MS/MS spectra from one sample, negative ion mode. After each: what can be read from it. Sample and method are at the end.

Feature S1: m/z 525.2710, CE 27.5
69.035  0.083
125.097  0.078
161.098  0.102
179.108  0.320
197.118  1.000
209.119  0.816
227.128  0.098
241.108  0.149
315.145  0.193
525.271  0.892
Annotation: Likely formula C27H42O10 ([M-H]-, ion C27H41O10-).
Peak assignments: 69.035 C4H5O-; 125.097 C8H13O-; 161.098 C11H13O-; 179.108 C11H15O2-; 197.118 C11H17O3-; 209.119 C12H17O3-; 227.128 C12H19O4-; 241.108 C12H17O5-; 315.145 C15H23O7-; 525.271 precursor

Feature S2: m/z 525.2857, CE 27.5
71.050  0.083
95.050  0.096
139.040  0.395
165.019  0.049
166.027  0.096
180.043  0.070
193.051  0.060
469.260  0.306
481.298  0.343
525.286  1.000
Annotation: Likely formula C31H42O7 ([M-H]-, ion C31H41O7-).
Peak assignments: 71.050 C4H7O-; 95.050 C6H7O-; 139.040 C7H7O3-; 165.019 C8H5O4-; 166.027 C8H6O4-•; 180.043 C9H8O4-•; 193.051 C10H9O4-; 469.260 C28H37O6- (loss of C3H4O); 481.298 C30H41O5- (loss of CO2); 525.286 precursor

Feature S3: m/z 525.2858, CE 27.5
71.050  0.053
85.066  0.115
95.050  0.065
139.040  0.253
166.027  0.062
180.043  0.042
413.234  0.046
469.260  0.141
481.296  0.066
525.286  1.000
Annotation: Likely formula C31H42O7 ([M-H]-, ion C31H41O7-).
Peak assignments: 71.050 C4H7O-; 85.066 C5H9O-; 95.050 C6H7O-; 139.040 C7H7O3-; 166.027 C8H6O4-•; 180.043 C9H8O4-•; 413.234 C25H33O5-; 469.260 C28H37O6- (loss of C3H4O); 481.296 C30H41O5- (loss of CO2); 525.286 precursor

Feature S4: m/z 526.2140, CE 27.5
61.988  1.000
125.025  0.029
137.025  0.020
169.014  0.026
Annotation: The ion is best explained as C21H36NO14-.

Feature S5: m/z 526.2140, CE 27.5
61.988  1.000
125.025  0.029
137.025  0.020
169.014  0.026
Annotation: Level 4: C21H36NO14-.

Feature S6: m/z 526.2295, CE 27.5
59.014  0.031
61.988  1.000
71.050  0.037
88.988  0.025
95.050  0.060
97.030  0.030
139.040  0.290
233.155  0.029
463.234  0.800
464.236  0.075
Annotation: Level 4: C25H36NO11-.
Peak assignments: 95.050 C6H7O-; 139.040 C7H7O3-

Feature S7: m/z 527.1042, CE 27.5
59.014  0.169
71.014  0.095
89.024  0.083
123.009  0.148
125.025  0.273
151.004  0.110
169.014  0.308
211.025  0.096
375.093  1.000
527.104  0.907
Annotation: Likely formula C22H24O15 ([M-H]-, ion C22H23O15-).
Peak assignments: 59.014 C2H3O2-; 71.014 C3H3O2-; 89.024 C3H5O3-; 125.025 C6H5O3-; 169.014 C7H5O5-; 211.025 C9H7O6-; 375.093 C15H19O11-; 527.104 precursor

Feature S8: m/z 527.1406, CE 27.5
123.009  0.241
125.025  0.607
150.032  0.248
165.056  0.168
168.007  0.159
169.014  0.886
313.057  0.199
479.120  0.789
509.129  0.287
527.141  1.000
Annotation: Composition C23H27O14-; not identified further.
Peak assignments: 125.025 C6H5O3-; 150.032 C8H6O3-•; 165.056 C9H9O3-; 168.007 C7H4O5-•; 169.014 C7H5O5-; 313.057 C13H13O9-; 479.120 C22H23O12- (loss of CH4O2); 527.141 precursor

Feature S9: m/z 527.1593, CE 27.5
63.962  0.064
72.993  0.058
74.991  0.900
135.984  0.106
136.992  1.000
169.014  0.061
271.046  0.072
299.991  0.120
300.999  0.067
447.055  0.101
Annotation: Unknown.

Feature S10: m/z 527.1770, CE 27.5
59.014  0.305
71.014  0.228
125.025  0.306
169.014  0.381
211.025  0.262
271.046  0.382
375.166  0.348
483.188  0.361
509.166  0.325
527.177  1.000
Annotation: Composition C24H31O13-; not identified further.
Peak assignments: 59.014 C2H3O2-; 71.014 C3H3O2-; 125.025 C6H5O3-; 169.014 C7H5O5-; 211.025 C9H7O6-; 271.046 C11H11O8-; 375.166 C17H27O9-; 483.188 C23H31O11- (loss of CO2); 509.166 C24H29O12- (loss of H2O); 527.177 precursor

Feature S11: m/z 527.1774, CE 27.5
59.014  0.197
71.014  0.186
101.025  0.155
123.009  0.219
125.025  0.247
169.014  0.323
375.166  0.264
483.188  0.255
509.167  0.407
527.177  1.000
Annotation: Composition C24H31O13-; not identified further.
Peak assignments: 59.014 C2H3O2-; 71.014 C3H3O2-; 101.025 C4H5O3-; 125.025 C6H5O3-; 169.014 C7H5O5-; 375.166 C17H27O9-; 483.188 C23H31O11- (loss of CO2); 509.167 C24H29O12- (loss of H2O); 527.177 precursor

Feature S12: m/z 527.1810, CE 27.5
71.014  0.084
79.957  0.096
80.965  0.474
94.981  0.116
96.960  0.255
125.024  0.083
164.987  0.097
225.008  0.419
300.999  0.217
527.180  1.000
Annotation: Likely formula C21H36O13S ([M-H]-, ion C21H35O13S-).
Peak assignments: 71.014 C3H3O2-; 80.965 HO3S-; 94.981 CH3O3S-; 96.960 HO4S-; 125.024 C6H5O3-; 164.987 C4H5O5S-; 225.008 C6H9O7S-; 527.180 precursor

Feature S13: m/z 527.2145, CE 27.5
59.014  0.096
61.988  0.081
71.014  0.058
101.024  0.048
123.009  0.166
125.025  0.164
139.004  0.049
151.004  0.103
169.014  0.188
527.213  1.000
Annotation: Composition C25H35O12-; not identified further.
Peak assignments: 59.014 C2H3O2-; 71.014 C3H3O2-; 101.024 C4H5O3-; 125.025 C6H5O3-; 169.014 C7H5O5-; 527.213 precursor

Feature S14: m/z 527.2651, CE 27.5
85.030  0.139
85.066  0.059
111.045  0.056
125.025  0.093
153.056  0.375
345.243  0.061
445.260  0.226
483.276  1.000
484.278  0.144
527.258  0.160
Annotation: Likely formula C30H40O8 ([M-H]-, ion C30H39O8-).
Peak assignments: 85.030 C4H5O2-; 85.066 C5H9O-; 111.045 C6H7O2-; 125.025 C6H5O3-; 153.056 C8H9O3-; 445.260 C26H37O6- (loss of C4H2O2); 483.276 C29H39O6- (loss of CO2)

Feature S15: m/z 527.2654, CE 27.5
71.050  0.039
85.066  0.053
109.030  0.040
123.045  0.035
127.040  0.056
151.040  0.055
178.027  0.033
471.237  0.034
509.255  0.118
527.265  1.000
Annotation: Ion formula probably C30H39O8-.
Peak assignments: 71.050 C4H7O-; 85.066 C5H9O-; 109.030 C6H5O2-; 123.045 C7H7O2-; 127.040 C6H7O3-; 151.040 C8H7O3-; 178.027 C9H6O4-•; 509.255 C30H37O7- (loss of H2O); 527.265 precursor

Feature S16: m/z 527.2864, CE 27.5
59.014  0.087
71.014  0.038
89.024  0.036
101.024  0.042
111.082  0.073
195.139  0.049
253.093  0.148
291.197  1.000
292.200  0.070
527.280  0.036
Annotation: Composition C27H43O10-; not identified further. Class: Fatty Acyls.
Peak assignments: 59.014 C2H3O2-; 101.024 C4H5O3-; 111.082 C7H11O-; 195.139 C12H19O2-; 253.093 C9H17O8-; 291.197 C18H27O3-

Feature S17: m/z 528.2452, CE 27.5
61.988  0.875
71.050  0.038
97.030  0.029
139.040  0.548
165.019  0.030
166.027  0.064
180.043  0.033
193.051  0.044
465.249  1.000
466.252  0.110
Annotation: Unknown.

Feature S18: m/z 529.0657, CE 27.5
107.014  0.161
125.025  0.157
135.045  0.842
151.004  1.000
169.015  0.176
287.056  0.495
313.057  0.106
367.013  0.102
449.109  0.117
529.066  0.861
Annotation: Likely formula C21H22O14S ([M-H]-, ion C21H21O14S-).
Peak assignments: 125.025 C6H5O3-; 135.045 C8H7O2-; 169.015 C7H5O5-; 287.056 C15H11O6-; 313.057 C13H13O9-; 367.013 C15H11O9S-; 449.109 C21H21O11- (loss of SO3); 529.066 precursor

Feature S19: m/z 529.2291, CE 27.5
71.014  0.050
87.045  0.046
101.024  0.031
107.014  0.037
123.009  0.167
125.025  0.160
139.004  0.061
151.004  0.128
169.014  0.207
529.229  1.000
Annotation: Ion formula probably C25H37O12-.
Peak assignments: 71.014 C3H3O2-; 87.045 C4H7O2-; 101.024 C4H5O3-; 125.025 C6H5O3-; 169.014 C7H5O5-; 529.229 precursor

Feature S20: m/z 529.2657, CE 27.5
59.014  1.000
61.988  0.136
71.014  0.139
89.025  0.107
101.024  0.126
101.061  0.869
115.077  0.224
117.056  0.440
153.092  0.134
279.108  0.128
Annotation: Composition C26H41O11-; not identified further.
Peak assignments: 59.014 C2H3O2-; 71.014 C3H3O2-; 89.025 C3H5O3-; 101.024 C4H5O3-; 101.061 C5H9O2-; 115.077 C6H11O2-; 117.056 C5H9O3-; 153.092 C9H13O2-; 279.108 C11H19O8-

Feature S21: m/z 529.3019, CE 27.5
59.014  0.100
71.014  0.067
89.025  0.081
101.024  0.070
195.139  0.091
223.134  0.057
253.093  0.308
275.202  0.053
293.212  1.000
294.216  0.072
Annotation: Composition C27H45O10-; not identified further. Class: Fatty Acyls.
Peak assignments: 59.014 C2H3O2-; 71.014 C3H3O2-; 89.025 C3H5O3-; 101.024 C4H5O3-; 195.139 C12H19O2-; 223.134 C13H19O3-; 253.093 C9H17O8-; 275.202 C18H27O2-; 293.212 C18H29O3-

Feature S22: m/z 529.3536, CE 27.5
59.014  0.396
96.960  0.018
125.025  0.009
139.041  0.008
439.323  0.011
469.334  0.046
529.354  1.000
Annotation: Composition C32H49O6-; not identified further.
Peak assignments: 59.014 C2H3O2-; 469.334 C30H45O4- (loss of C2H4O2); 529.354 precursor

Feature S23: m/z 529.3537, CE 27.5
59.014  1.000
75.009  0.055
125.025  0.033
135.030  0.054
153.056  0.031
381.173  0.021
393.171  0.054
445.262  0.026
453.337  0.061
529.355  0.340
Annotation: Likely formula C32H50O6 ([M-H]-, ion C32H49O6-).
Peak assignments: 59.014 C2H3O2-; 75.009 C2H3O3-; 135.030 C4H7O5-; 453.337 C30H45O3- (loss of C2H4O3); 529.355 precursor

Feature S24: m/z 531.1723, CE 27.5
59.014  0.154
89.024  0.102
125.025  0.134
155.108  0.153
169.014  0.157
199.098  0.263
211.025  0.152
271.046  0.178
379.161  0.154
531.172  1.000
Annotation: Composition C23H31O14-; not identified further.
Peak assignments: 59.014 C2H3O2-; 89.024 C3H5O3-; 125.025 C6H5O3-; 155.108 C9H15O2-; 169.014 C7H5O5-; 199.098 C10H15O4-; 211.025 C9H7O6-; 271.046 C11H11O8-; 379.161 C16H27O10-; 531.172 precursor

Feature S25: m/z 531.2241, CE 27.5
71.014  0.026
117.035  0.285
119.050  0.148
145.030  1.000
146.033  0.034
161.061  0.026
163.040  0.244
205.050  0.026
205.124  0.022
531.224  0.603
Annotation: Likely formula C28H36O10 ([M-H]-, ion C28H35O10-).
Peak assignments: 117.035 C8H5O-; 119.050 C8H7O-; 145.030 C9H5O2-; 163.040 C9H7O3-; 531.224 precursor

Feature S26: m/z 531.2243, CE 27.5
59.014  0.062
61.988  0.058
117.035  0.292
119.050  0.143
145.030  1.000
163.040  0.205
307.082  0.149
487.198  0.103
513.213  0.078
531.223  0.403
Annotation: Likely formula C28H36O10 ([M-H]-, ion C28H35O10-).
Peak assignments: 59.014 C2H3O2-; 117.035 C8H5O-; 119.050 C8H7O-; 145.030 C9H5O2-; 163.040 C9H7O3-; 307.082 C15H15O7-; 487.198 C26H31O9- (loss of C2H4O); 513.213 C28H33O9- (loss of H2O); 531.223 precursor

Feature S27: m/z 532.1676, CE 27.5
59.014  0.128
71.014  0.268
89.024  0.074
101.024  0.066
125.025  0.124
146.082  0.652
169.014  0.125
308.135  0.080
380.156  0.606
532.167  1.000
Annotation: Composition C22H30NO14-; not identified further.
Peak assignments: 59.014 C2H3O2-; 71.014 C3H3O2-; 89.024 C3H5O3-; 101.024 C4H5O3-; 125.025 C6H5O3-; 146.082 C6H12NO3-; 169.014 C7H5O5-; 308.135 C12H22NO8-; 380.156 C15H26NO10-; 532.167 precursor

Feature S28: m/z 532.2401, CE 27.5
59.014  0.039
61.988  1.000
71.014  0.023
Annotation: Ion formula probably C24H38NO12-.

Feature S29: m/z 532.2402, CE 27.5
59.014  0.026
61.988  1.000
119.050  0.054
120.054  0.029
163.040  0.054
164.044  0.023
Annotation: Ion formula probably C24H38NO12-.
Peak assignments: 119.050 C8H7O-; 163.040 C9H7O3-

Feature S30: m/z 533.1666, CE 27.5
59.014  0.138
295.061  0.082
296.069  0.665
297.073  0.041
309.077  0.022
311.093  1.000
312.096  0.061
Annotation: Likely formula C24H26O10 ([M+CH3COO]-, ion C26H29O12-).
Peak assignments: 59.014 C2H3O2-; 295.061 C17H11O5-; 296.069 C17H12O5-•; 311.093 C18H15O5-

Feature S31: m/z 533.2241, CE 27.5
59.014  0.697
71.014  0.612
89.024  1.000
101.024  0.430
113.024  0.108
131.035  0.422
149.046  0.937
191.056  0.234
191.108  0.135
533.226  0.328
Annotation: Composition C24H37O13-; not identified further.
Peak assignments: 59.014 C2H3O2-; 71.014 C3H3O2-; 89.024 C3H5O3-; 101.024 C4H5O3-; 113.024 C5H5O3-; 131.035 C5H7O4-; 149.046 C5H9O5-; 191.056 C7H11O6-; 191.108 C12H15O2-; 533.226 precursor

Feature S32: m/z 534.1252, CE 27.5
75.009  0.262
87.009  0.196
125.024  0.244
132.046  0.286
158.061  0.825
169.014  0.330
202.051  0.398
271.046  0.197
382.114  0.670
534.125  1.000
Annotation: Composition C24H24NO13-; not identified further.
Peak assignments: 75.009 C2H3O3-; 87.009 C3H3O3-; 125.024 C6H5O3-; 132.046 C8H6NO-; 158.061 C10H8NO-; 169.014 C7H5O5-; 202.051 C11H8NO3-; 271.046 C11H11O8-; 382.114 C17H20NO9-; 534.125 precursor

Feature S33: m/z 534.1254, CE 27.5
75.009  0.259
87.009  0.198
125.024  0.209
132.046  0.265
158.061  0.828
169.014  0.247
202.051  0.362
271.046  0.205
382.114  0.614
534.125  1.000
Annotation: Likely formula C24H25NO13 ([M-H]-, ion C24H24NO13-).
Peak assignments: 75.009 C2H3O3-; 87.009 C3H3O3-; 125.024 C6H5O3-; 132.046 C8H6NO-; 158.061 C10H8NO-; 169.014 C7H5O5-; 202.051 C11H8NO3-; 271.046 C11H11O8-; 382.114 C17H20NO9-; 534.125 precursor

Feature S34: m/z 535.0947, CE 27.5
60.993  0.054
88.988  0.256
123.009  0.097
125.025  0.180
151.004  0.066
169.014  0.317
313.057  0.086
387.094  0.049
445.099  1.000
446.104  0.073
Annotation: Ion C20H23O17-; neutral C20H24O17, RDBE 9; structure open.
Peak assignments: 60.993 CHO3-; 88.988 C2HO4-; 125.025 C6H5O3-; 169.014 C7H5O5-; 313.057 C13H13O9-; 387.094 C16H19O11-; 445.099 C18H21O13- (loss of C2H2O4)

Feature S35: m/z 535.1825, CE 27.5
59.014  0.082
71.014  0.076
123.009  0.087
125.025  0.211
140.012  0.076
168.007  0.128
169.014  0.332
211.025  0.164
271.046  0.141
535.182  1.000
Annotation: Formula C26H32O12 ([M-H]-), rings plus double bonds: 11. No structure assigned.
Peak assignments: 59.014 C2H3O2-; 71.014 C3H3O2-; 125.025 C6H5O3-; 140.012 C6H4O4-•; 168.007 C7H4O5-•; 169.014 C7H5O5-; 211.025 C9H7O6-; 271.046 C11H11O8-; 535.182 precursor

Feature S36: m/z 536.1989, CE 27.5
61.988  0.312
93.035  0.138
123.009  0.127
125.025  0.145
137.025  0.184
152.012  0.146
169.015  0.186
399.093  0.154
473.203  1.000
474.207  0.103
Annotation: Formula only (level 4): ion C22H34NO14-; adduct uncertain.
Peak assignments: 93.035 C6H5O-; 125.025 C6H5O3-; 137.025 C7H5O3-; 152.012 C7H4O4-•; 169.015 C7H5O5-

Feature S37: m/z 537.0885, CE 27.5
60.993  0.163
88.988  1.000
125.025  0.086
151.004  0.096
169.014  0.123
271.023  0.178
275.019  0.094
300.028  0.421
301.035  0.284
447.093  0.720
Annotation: Ion formula probably C23H21O15-.
Peak assignments: 60.993 CHO3-; 88.988 C2HO4-; 125.025 C6H5O3-; 169.014 C7H5O5-; 275.019 C13H7O7-; 300.028 C15H8O7-•; 301.035 C15H9O7-; 447.093 C21H19O11- (loss of C2H2O4)

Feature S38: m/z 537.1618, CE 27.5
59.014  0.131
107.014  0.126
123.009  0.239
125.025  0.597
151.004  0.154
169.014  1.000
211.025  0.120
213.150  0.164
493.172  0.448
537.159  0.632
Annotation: Likely formula C25H30O13 ([M-H]-, ion C25H29O13-).
Peak assignments: 59.014 C2H3O2-; 125.025 C6H5O3-; 169.014 C7H5O5-; 211.025 C9H7O6-; 213.150 C12H21O3-; 493.172 C24H29O11- (loss of CO2); 537.159 precursor

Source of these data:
Species named by the depositors: Syzygium hancei
Instrument: Q Exactive
Study: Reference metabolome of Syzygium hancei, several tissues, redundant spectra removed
